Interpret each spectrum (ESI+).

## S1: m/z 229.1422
- Vs, above 50% of base peak: 147.1160 [C11H15+] 229.1420 [C12H21O4+ (precursor)]
- S, 20-50%: 81.0694 [C6H9+] 165.1264 [C11H17O+] 175.1108 [C12H15O+]
- M, 5-20%: 91.0537 [C7H7+] 95.0850 [C7H11+] 97.0643 [C6H9O+] 105.0693 [C8H9+] 107.0850 [C8H11+] 109.0642 [C7H9O+] 109.1005 [C8H13+] 119.0848 [C9H11+] 121.1005 [C9H13+] 123.1161 [C9H15+] 133.1004 [C10H13+] 137.0953 157.1003 [C12H13+] 165.0901 193.1212 [C12H17O2+] 211.1313
- W, below 5%: 67.0540 [C5H7+] 69.0696 [C5H9+] 93.0694 [C7H9+] 95.0486 [C6H7O+] 137.0591 169.0849 179.1055
Assignment: Tentative: FA 12:2;O2 (C12H20O4, [M+H]+). Belongs to fatty acid. Elutes at 6.3 min.

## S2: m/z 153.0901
- Vs, above 50% of base peak: 153.0901 [C9H13O2+ (precursor)]
- S, 20-50%: 67.0540 [C5H7+] 93.0694 [C7H9+]
- M, 5-20%: 55.0543 [C4H7+] 79.0537 [C6H7+] 81.0694 [C6H9+] 107.0849 [C8H11+] 109.1006 [C8H13+] 111.0435 [C6H7O2+] 111.0798 [C7H11O+] 125.0590 [C7H9O2+] 125.0954 [C8H13O+] 135.0798 [C9H11O+]
- W, below 5%: 55.0179 [C3H3O+] 57.0335 [C3H5O+] 69.0332 [C4H5O+] 69.0695 [C5H9+] 71.0488 [C4H7O+] 72.9675 83.0486 [C5H7O+] 91.0537 [C7H7+] 95.0486 [C6H7O+] 97.0642 [C6H9O+] 97.1006 [C7H13+] 102.0213 107.0484 [C7H7O+] 111.9677 130.0160
Assignment: Composition C9H13O2+; not identified further. Elutes at 6.3 min.

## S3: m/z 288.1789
- Vs, above 50% of base peak: 239.1263 [C13H19O4+]
- S, 20-50%: 121.1004 [C9H13+] 167.0694 179.1056 [C11H15O2+] 193.1213 [C12H17O2+] 203.1055 [C13H15O2+] 221.1159 [C13H17O3+] 253.1420 [C14H21O4+]
- M, 5-20%: 85.0279 [C4H5O2+] 101.0228 [C4H5O3+] 107.0485 [C7H7O+] 111.0434 [C6H7O2+] 119.0847 [C9H11+] 123.0797 [C8H11O+] 133.1003 [C10H13+] 137.0591 [C8H9O2+] 153.0541 [C8H9O3+] 153.0902 [C9H13O2+] 165.0901 175.1108 [C12H15O+] 197.1162 [C11H17O3+] 211.0952 [C11H15O4+] 211.1315 [C12H19O3+] 239.0921 256.1523 [C13H22NO4+] 271.1526 [C14H23O5+]
- W, below 5%: 157.1000 [C12H13+] 179.0701
Assignment: Composition C14H26NO5+; not identified further. Elutes at 6.3 min.

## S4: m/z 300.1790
- Vs, above 50% of base peak: 265.1419 [C15H21O4+] 283.1523 [C15H23O5+]
- S, 20-50%: 139.0746 [C8H11O2+] 223.1315 [C13H19O3+]
- M, 5-20%: 97.0643 [C6H9O+] 99.0435 [C5H7O2+] 107.0849 [C8H11+] 113.0591 [C6H9O2+] 121.1004 [C9H13+] 123.0796 [C8H11O+] 125.0953 [C8H13O+] 137.0956 [C9H13O+] 165.0898 [C10H13O2+] 177.1263 [C12H17O+] 181.0849 [C10H13O3+] 181.1212 [C11H17O2+] 205.1212 [C13H17O2+] 207.1004 [C12H15O3+] 219.1367 [C14H19O2+] 223.0981 225.1107 [C12H17O4+] 237.1470 [C14H21O3+] 247.1317 [C15H19O3+]
- W, below 5%: 85.0280 [C4H5O2+] 109.0642 [C7H9O+] 111.0436 [C6H7O2+] 129.0539 [C6H9O3+] 163.1107 [C11H15O+]
Assignment: Likely formula C15H22O5 ([M+NH4]+, ion C15H26NO5+). Elutes at 6.4 min.

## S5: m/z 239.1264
- Vs, above 50% of base peak: 111.0434 [C6H7O2+] 121.1004 [C9H13+] 175.1107 [C12H15O+] 179.1056 [C11H15O2+] 193.1212 [C12H17O2+] 203.1054 [C13H15O2+] 239.1250 [C13H19O4+ (precursor)]
- S, 20-50%: 101.0227 [C4H5O3+] 109.0642 [C7H9O+] 109.1006 [C8H13+] 119.0848 [C9H11+] 123.0796 [C8H11O+] 133.1004 [C10H13+] 137.0590 [C8H9O2+] 147.1160 [C11H15+] 153.0538 [C8H9O3+] 157.1003 [C12H13+] 161.0951 [C11H13O+] 179.0696 [C10H11O3+] 207.1003 [C12H15O3+] 221.1157 [C13H17O3+]
- M, 5-20%: 93.0693 [C7H9+] 95.0849 [C7H11+] 105.0693 [C8H9+] 107.0485 [C7H7O+] 151.0746 [C9H11O2+] 165.0902 [C10H13O2+] 211.1309 [C12H19O3+]
Assignment: Composition C13H19O4+; not identified further. Co-elutes with S3, which gives this ion as a fragment: possibly formed in the source. Elutes at 6.4 min.

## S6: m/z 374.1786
- Vs, above 50% of base peak: 219.0999 247.0947 [C14H15O4+] 265.1057 [C14H17O5+] 279.1211 [C15H19O5+] 297.1317 [C15H21O6+] 307.1154 [C16H19O6+] 325.1265 [C16H21O7+] 339.1416 [C17H23O7+] 357.1512
- S, 20-50%: 109.0642 [C7H9O+] 113.0591 [C6H9O2+] 169.0846 [C9H13O3+] 177.0902 [C11H13O2+] 191.1050 [C12H15O2+] 205.0846 [C12H13O3+] 229.0845 [C14H13O3+] 233.1157 [C14H17O3+] 251.1258 [C14H19O4+] 261.1117 275.0895 [C15H15O5+] 289.1057 [C16H17O5+] 289.1419 293.0999 [C15H17O6+] 293.1371 [C16H21O5+] 307.1522 311.1465 [C16H23O6+] 321.1678 339.1781
Assignment: Likely formula C17H24O8 ([M+NH4]+, ion C17H28NO8+). Elutes at 6.4 min.

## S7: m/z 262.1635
- Vs, above 50% of base peak: 181.0849 [C10H13O3+]
- S, 20-50%: 213.1109 [C11H17O4+]
- M, 5-20%: 72.0849 135.0797 [C9H11O+] 139.0748 [C8H11O2+] 153.0901 [C9H13O2+] 199.0950 [C10H15O4+]
- W, below 5%: 72.0893 93.0692 [C7H9+] 163.0742 167.1054
Assignment: Composition C12H24NO5+; not identified further. Elutes at 6.4 min.

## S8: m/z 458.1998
- Vs, above 50% of base peak: 303.1215 331.1158 [C18H19O6+] 345.1311 [C19H21O6+] 349.1260 [C18H21O7+] 363.1415 [C19H23O7+] 391.1321 409.1472 [C20H25O9+] 423.1581
- S, 20-50%: 109.0644 [C7H9O+] 229.1210 [C15H17O2+] 243.1009 [C15H15O3+] 271.0952 275.1264 [C16H19O4+] 285.1106 289.1045 289.1402 299.1268 [C18H19O4+] 313.1051 [C18H17O5+] 317.1367 [C18H21O5+] 341.1359 [C20H21O5+] 373.1625 377.1172 381.1505 391.1750 395.1682 [C20H27O8+] 405.1929 423.2052 441.1721 [C21H29O10+]
Assignment: Likely formula C21H28O10 ([M+NH4]+, ion C21H32NO10+). Elutes at 6.4 min.

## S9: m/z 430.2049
- Vs, above 50% of base peak: 303.1207 [C17H19O5+] 317.1366 [C18H21O5+] 331.1155 [C18H19O6+] 335.1466 [C18H23O6+] 353.1579 [C18H25O7+] 363.1414 [C19H23O7+] 381.1548 395.1671 [C20H27O8+]
- S, 20-50%: 72.9677 115.0380 [C5H7O3+] 155.0693 [C8H11O3+] 215.1055 [C14H15O2+] 219.1001 [C13H15O3+] 243.1000 257.1158 275.1266 285.1109 [C17H17O4+] 289.1058 307.1161 321.1315 [C17H21O6+] 335.1094 345.1305 [C19H21O6+] 349.1264 [C18H21O7+] 353.1201 [C17H21O8+] 367.1742 [C19H27O7+] 377.1566 [C20H25O7+] 381.1062 413.1825
Assignment: Likely formula C20H28O9 ([M+NH4]+, ion C20H32NO9+). Elutes at 6.4 min.

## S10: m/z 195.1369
- Vs, above 50% of base peak: 123.0797 [C8H11O+] 135.1161 [C10H15+] 177.1264 [C12H17O+] 195.1369 [C12H19O2+ (precursor)]
- S, 20-50%: 93.0694 [C7H9+] 107.0849 [C8H11+] 121.1005 [C9H13+] 135.0798 [C9H11O+] 137.0954 [C9H13O+] 149.1317 [C11H17+]
- M, 5-20%: 57.0335 [C3H5O+] 79.0538 [C6H7+] 81.0694 [C6H9+] 85.0643 [C5H9O+] 95.0486 [C6H7O+] 95.0850 [C7H11+] 105.0694 [C8H9+] 109.1005 [C8H13+] 111.0798 [C7H11O+] 119.0849 [C9H11+] 121.0641 [C8H9O+] 133.1004 [C10H13+] 149.0955 [C10H13O+] 153.0901 [C9H13O2+] 153.1264 [C10H17O+] 159.1159 [C12H15+] 163.0744 177.0917
Assignment: Composition C12H19O2+; not identified further. Elutes at 6.4 min.

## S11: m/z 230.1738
- Vs, above 50% of base peak: 195.1369 [C12H19O2+]
- S, 20-50%: 123.0797 [C8H11O+] 177.1264 [C12H17O+]
- M, 5-20%: 135.1160 [C10H15+] 149.1317 [C11H17+] 167.1421 [C11H19O+] 213.1472 [C12H21O3+]
- W, below 5%: 57.0334 93.0694 95.0849 107.0848 109.1006 121.1005 [C9H13+] 139.0746 159.1159
Assignment: Likely formula C12H20O3 ([M+NH4]+, ion C12H24NO3+). Elutes at 6.4 min.

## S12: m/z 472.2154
- Vs, above 50% of base peak: 317.1367 345.1321 [C19H21O6+] 363.1416 [C19H23O7+] 377.1585 [C20H25O7+] 405.1518 [C21H25O8+] 419.1644 423.1653 437.1784 [C22H29O9+]
- S, 20-50%: 86.0959 201.0901 [C13H13O2+] 243.1003 [C15H15O3+] 245.1164 [C15H17O3+] 257.1161 [C16H17O3+] 285.1108 298.2004 [C16H28NO4+] 299.1260 303.1219 313.1422 [C19H21O4+] 327.1189 331.1149 331.1531 [C19H23O5+] 359.1462 [C20H23O6+] 373.1261 [C20H21O7+] 377.1194 387.1385 391.1351 395.1659 455.1936
Assignment: Composition C22H34NO10+; not identified further. Elutes at 6.4 min.

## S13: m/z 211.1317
- Vs, above 50% of base peak: 151.1109 [C10H15O+]
- S, 20-50%: 147.1160 [C11H15+] 179.1056 [C11H15O2+] 193.1213 [C12H17O2+]
- M, 5-20%: 81.0694 [C6H9+] 105.0693 [C8H9+] 107.0849 [C8H11+] 109.0642 [C7H9O+] 109.1005 [C8H13+] 119.0849 [C9H11+] 123.0797 [C8H11O+] 123.1161 [C9H15+] 133.1004 [C10H13+] 151.0747 [C9H11O2+] 161.0952 [C11H13O+] 165.1265 [C11H17O+] 175.1108 [C12H15O+] 179.0697 211.1315 [C12H19O3+ (precursor)]
- W, below 5%: 69.0695 [C5H9+] 93.0693 95.0486 95.0849 [C7H11+] 97.0643 [C6H9O+] 115.0747 121.1004 [C9H13+] 137.0588 [C8H9O2+] 137.0953 [C9H13O+]
Assignment: Composition C12H19O3+; not identified further. Elutes at 6.4 min.

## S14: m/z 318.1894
- Vs, above 50% of base peak: 251.1264 [C14H19O4+] 265.1420 [C15H21O4+]
- S, 20-50%: 70.0648 137.0590 [C8H9O2+] 191.1056 [C12H15O2+] 209.1159 [C12H17O3+] 223.1315 [C13H19O3+] 233.1158 [C14H17O3+]
- M, 5-20%: 95.0487 [C6H7O+] 101.0592 [C5H9O2+] 109.0644 [C7H9O+] 111.0433 [C6H7O2+] 135.0434 [C8H7O2+] 149.0952 [C10H13O+] 181.0851 187.1107 [C13H15O+] 197.0799 205.1215 [C13H17O2+] 209.0802 215.1057 [C14H15O2+] 219.1003 [C13H15O3+] 223.0980 237.0749 237.1108 [C13H17O4+] 241.1051 [C12H17O5+] 269.1007 269.1365 [C14H21O5+] 283.1527 [C15H23O5+]
Assignment: Composition C15H28NO6+; not identified further. Elutes at 6.4 min.

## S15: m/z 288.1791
- Vs, above 50% of base peak: 193.1213 [C12H17O2+] 239.1263 [C13H19O4+]
- S, 20-50%: 135.0798 [C9H11O+] 175.1107 [C12H15O+] 211.1314 [C12H19O3+] 221.0803 221.1158 [C13H17O3+]
- M, 5-20%: 107.0849 [C8H11+] 109.0642 [C7H9O+] 111.0434 [C6H7O2+] 115.0748 [C6H11O2+] 121.1004 [C9H13+] 143.0695 [C7H11O3+] 147.1158 [C11H15+] 151.0744 [C9H11O2+] 151.1108 [C10H15O+] 161.0950 [C11H13O+] 165.1264 [C11H17O+] 179.0694 179.1056 [C11H15O2+] 183.1371 [C11H19O2+] 193.0852 [C11H13O3+] 203.1055 [C13H15O2+] 211.0955 [C11H15O4+] 239.0912 253.1060 253.1418 [C14H21O4+] 271.1523 [C14H23O5+]
Assignment: Composition C14H26NO5+; not identified further. Elutes at 6.4 min.

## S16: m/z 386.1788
- Vs, above 50% of base peak: 277.1053 [C15H17O5+] 291.1212 [C16H19O5+] 309.1314 [C16H21O6+] 319.1155 [C17H19O6+] 322.1262 [C16H20NO6+] 323.1466 [C17H23O6+] 337.1259 [C17H21O7+] 351.1412 [C18H23O7+] 369.1521 [C18H25O8+]
- S, 20-50%: 109.0638 [C7H9O+] 189.0901 [C12H13O2+] 203.1060 [C13H15O2+] 225.1108 [C12H17O4+] 231.1003 245.1153 [C15H17O3+] 249.1099 [C14H17O4+] 259.0956 [C15H15O4+] 259.1294 263.1264 [C15H19O4+] 273.1119 291.1570 [C17H23O4+] 301.1414 305.1003 [C16H17O6+] 305.1369 [C17H21O5+] 319.1522 333.1673 351.1787 354.1539
Assignment: Composition C18H28NO8+; not identified further. Elutes at 6.4 min.

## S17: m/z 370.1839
- Vs, above 50% of base peak: 275.1258 [C16H19O4+] 293.1367 [C16H21O5+] 303.1208 [C17H19O5+] 307.1519 [C17H23O5+] 321.1317 [C17H21O6+] 335.1468 [C18H23O6+] 335.1838 338.1586 [C17H24NO6+] 353.1574 [C18H25O7+]
- S, 20-50%: 171.1155 [C13H15+] 187.1106 [C13H15O+] 215.1052 219.1000 [C13H15O3+] 229.1214 [C15H17O2+] 233.1159 [C14H17O3+] 243.1008 [C15H15O3+] 247.1308 [C15H19O3+] 257.1158 [C16H17O3+] 257.1507 261.1112 [C15H17O4+] 261.1466 [C16H21O3+] 285.1470 289.1416 [C17H21O4+] 303.1569 306.1325 [C16H20NO5+] 317.1362 [C18H21O5+] 317.1732 353.1944
Assignment: Composition C18H28NO7+; not identified further. Elutes at 6.4 min.

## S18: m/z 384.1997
- Vs, above 50% of base peak: 289.1418 [C17H21O4+] 307.1522 [C17H23O5+] 317.1368 [C18H21O5+] 349.1627 [C19H25O6+] 367.1733 [C19H27O7+]
- S, 20-50%: 229.1203 243.1365 [C16H19O2+] 247.0959 247.1316 [C15H19O3+] 271.1311 [C17H19O3+] 275.0910 275.1262 [C16H19O4+] 289.1058 [C16H17O5+] 303.1574 [C18H23O4+] 307.1155 [C16H19O6+] 317.1003 321.1314 [C17H21O6+] 321.1683 [C18H25O5+] 331.1519 [C19H23O5+] 335.1102 335.1474 [C18H23O6+] 349.1254 367.1346
- M, 5-20%: 203.1049 [C13H15O2+] 215.1069 285.1467 [C18H21O3+] 303.1207 [C17H19O5+] 352.1772
Assignment: Likely formula C19H26O7 ([M+NH4]+, ion C19H30NO7+). Elutes at 6.4 min.

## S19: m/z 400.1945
- Vs, above 50% of base peak: 287.1263 [C17H19O4+] 305.1363 [C17H21O5+] 333.1310 [C18H21O6+] 351.1414 [C18H23O7+] 365.1565 [C19H25O7+] 383.1673 [C19H27O8+]
- S, 20-50%: 203.1054 [C13H15O2+] 204.1738 [C14H22N+] 217.1203 [C14H17O2+] 227.1058 231.1011 245.1160 259.1309 [C16H19O3+] 263.1257 [C15H19O4+] 273.1104 [C16H17O4+] 277.1056 277.1415 [C16H21O4+] 291.1207 [C16H19O5+] 301.1048 [C17H17O5+] 315.1207 [C18H19O5+] 319.1155 [C17H19O6+] 319.1521 [C18H23O5+] 323.1470 [C17H23O6+] 337.1625 [C18H25O6+] 347.1461 [C19H23O6+] 347.1843 365.1949
- M, 5-20%: 333.1690
Assignment: Composition C19H30NO8+; not identified further. Elutes at 6.4 min.

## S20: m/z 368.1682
- Vs, above 50% of base peak: 262.1059 [C14H16NO4+]
- S, 20-50%: 294.1319 [C15H20NO5+]
- M, 5-20%: 220.0954 [C12H14NO3+] 304.1166 [C16H18NO5+] 333.1679 336.1434 351.1411 [C18H23O7+] 351.1790 368.1686 [C18H26NO7+ (precursor)]
- W, below 5%: 139.0381 259.1318 273.1113 273.1454 276.1237 287.1625 291.1214 301.1421 305.1368 305.1729 315.1572 319.1158 319.1528 333.1307
Assignment: Tentative composition C18H26NO7+. Elutes at 6.4 min.

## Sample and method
Listed for the study as a whole: environmental samples, Synechococcus
Instrument: Q Exactive Plus
Study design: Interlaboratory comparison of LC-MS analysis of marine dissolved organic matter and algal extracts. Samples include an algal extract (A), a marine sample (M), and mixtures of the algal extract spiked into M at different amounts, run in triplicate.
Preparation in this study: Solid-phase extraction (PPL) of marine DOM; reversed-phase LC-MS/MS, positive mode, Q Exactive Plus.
Material: marine dissolved organic matter
Method: positive mode MS2, Q Exactive Plus
Title: DOM Inter-Laboratory-LCMS-2021-Lab030
